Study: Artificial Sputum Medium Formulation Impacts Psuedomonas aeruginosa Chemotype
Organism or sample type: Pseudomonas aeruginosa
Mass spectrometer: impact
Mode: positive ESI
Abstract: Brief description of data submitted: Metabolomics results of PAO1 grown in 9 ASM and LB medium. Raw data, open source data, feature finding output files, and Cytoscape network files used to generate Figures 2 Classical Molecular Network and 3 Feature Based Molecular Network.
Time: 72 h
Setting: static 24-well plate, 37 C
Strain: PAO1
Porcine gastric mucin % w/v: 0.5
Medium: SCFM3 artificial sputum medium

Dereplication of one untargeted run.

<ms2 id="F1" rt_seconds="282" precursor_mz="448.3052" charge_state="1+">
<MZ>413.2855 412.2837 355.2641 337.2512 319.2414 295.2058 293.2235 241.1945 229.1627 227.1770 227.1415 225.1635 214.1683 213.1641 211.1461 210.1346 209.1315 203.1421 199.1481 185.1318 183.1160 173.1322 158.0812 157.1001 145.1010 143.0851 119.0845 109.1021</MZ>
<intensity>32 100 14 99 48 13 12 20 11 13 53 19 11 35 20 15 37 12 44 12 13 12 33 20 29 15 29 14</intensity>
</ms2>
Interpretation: Fragments: 412.2837 C26H38NO3+, 337.2512 C24H33O+, 319.2414 C24H31+, 227.1415 C16H19O+, 209.1315 C16H17+, 199.1481 C15H19+. Composition C26H42NO5+; not identified further. Class: Steroids and steroid derivatives.

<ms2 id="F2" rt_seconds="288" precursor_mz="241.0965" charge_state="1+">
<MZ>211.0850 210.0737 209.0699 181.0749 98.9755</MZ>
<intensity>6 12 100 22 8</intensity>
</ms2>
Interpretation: Ion formula probably C14H13N2O2+.
Structure candidates for C14H12N2O2 [M+H]+, most likely first: methyl 5,10-dihydrophenazine-1-carboxylate, COC(=O)c1cccc2c1Nc1ccccc1N2 6% | methyl (E)-2-cyano-3-(1-methylindol-3-yl)prop-2-enoate, COC(=O)C(C#N)=Cc1cn(C)c2ccccc12 4% | not listed 90%

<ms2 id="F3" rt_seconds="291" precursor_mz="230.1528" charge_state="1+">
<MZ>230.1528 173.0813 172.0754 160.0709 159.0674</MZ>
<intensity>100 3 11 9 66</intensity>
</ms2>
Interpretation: C15H20NO+; most likely C15H19NO as [M+H]+. No structure assigned. Class: Quinolines and derivatives.
Structure candidates for C15H19NO [M+H]+, most likely first: 2-hexyl-1H-quinolin-4-one, CCCCCCc1cc(=O)c2ccccc2[nH]1 (in silico) 19% | 2-(2,3-dimethylbutyl)quinoline-4-one, CC(C)C(C)Cc1cc(=O)c2ccccc2[nH]1 7% | not listed 74%

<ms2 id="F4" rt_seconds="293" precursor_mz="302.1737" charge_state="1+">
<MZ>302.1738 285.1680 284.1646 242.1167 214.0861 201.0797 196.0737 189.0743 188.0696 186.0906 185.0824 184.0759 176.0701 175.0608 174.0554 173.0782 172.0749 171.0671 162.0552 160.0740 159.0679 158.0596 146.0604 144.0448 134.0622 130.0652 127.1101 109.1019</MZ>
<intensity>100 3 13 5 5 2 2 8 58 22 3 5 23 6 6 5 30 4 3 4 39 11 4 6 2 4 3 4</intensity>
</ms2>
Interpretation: Fragment formulas: 188.0696 C11H10NO2+, 186.0906 C12H12NO+, 176.0701 C10H10NO2+, 172.0749 C11H10NO+. C18H24NO3+; most likely C18H23NO3 as [M+H]+. No structure assigned. Class: Quinolines and derivatives.
Structure candidates for C18H23NO3 [M+H]+, most likely first: CCCCCC(=O)CCCc1cc(=O)c2ccccc2n1O (in silico) 10% | not listed 90%

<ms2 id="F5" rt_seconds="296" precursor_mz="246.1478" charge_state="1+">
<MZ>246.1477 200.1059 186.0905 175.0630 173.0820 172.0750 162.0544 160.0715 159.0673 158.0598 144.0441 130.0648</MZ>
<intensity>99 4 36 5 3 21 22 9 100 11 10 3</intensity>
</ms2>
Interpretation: Level 3: related to the [M+H]+ ion of HHQ, CCCCCCCc1cc(=O)c2ccccc2[nH]1, with +O -CH2 (+1.9793 Da). Formula C15H19NO2, [M+H]+. The link is tentative.
